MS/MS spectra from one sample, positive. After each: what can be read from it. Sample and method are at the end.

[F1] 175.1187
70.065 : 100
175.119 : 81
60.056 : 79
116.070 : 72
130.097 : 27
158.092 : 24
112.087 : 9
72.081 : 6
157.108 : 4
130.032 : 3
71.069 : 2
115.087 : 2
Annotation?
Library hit: Arginine; C6H14N4O2; [M+H]+; N=C(N)NCCCC(N)C(=O)O. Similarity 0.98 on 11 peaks. Observed at 17 s.
Fragment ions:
- 175.119: C6H15N4O2+ precursor
- 158.092: C6H12N3O2+
- 157.108: C6H13N4O+
- 130.097: C5H12N3O+
- 116.070: C5H10NO2+ from *CCCC(N)C(=O)O
- 115.087: C5H11N2O+
- 112.087: C5H10N3+
- 72.081: C4H10N+
- 70.065: C4H8N+

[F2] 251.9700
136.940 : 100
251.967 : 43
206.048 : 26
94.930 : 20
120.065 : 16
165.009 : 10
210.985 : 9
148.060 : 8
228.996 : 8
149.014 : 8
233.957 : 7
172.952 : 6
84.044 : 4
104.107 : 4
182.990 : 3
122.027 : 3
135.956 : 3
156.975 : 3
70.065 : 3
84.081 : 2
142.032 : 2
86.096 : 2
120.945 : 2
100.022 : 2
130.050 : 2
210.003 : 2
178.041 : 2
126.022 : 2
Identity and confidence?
Unassigned. Observed at 17 s.

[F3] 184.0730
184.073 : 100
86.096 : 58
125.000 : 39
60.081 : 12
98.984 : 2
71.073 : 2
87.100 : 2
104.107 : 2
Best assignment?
Putatively Phosphocholine (C5H15NO4P, [M]+): C[N+](C)(C)CCOP(=O)(O)O. Class: Organic nitrogen compounds / Organonitrogen compounds. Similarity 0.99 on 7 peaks. Observed at 18 s.
Fragment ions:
- 184.073: C5H15NO4P+ precursor
- 125.000: C2H6O4P+
- 104.107: C5H14NO+ choline
- 98.984: H4O4P+
- 86.096: C5H12N+
- 60.081: C3H10N+ protonated trimethylamine

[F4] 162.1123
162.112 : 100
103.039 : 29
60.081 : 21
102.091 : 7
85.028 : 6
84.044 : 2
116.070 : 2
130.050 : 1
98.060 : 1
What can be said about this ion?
The ion is C7H16NO3+. Estimated probability 1.00. Observed at 16 s.
Fragment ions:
- 162.112: C7H16NO3+ precursor
- 116.070: C5H10NO2+
- 103.039: C4H7O3+
- 102.091: C5H12NO+
- 85.028: C4H5O2+
- 84.044: C4H6NO+
- 60.081: C3H10N+

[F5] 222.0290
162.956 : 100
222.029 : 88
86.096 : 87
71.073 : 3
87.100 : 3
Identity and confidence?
C5H14NO4P, seen as [M+K]+; assigned to Phosphocholine, C[N+](C)(C)CCOP(=O)([O-])O. Estimated probability 0.92. Observed at 16 s.
Chance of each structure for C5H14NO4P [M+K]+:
- Phosphocholine, C[N+](C)(C)CCOP(=O)([O-])O (0.92)
- none of these (0.08)
Fragment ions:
- 222.029: C5H14KNO4P+ precursor
- 162.956: C2H5KO4P+
- 86.096: C5H12N+

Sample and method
Source: Mus musculus
Instrument: Q Exactive
Preparation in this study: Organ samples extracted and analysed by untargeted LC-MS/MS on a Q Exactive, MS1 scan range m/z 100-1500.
Material: brain
Sex: female
Title: ABX 3D Mouse Plates 22-28
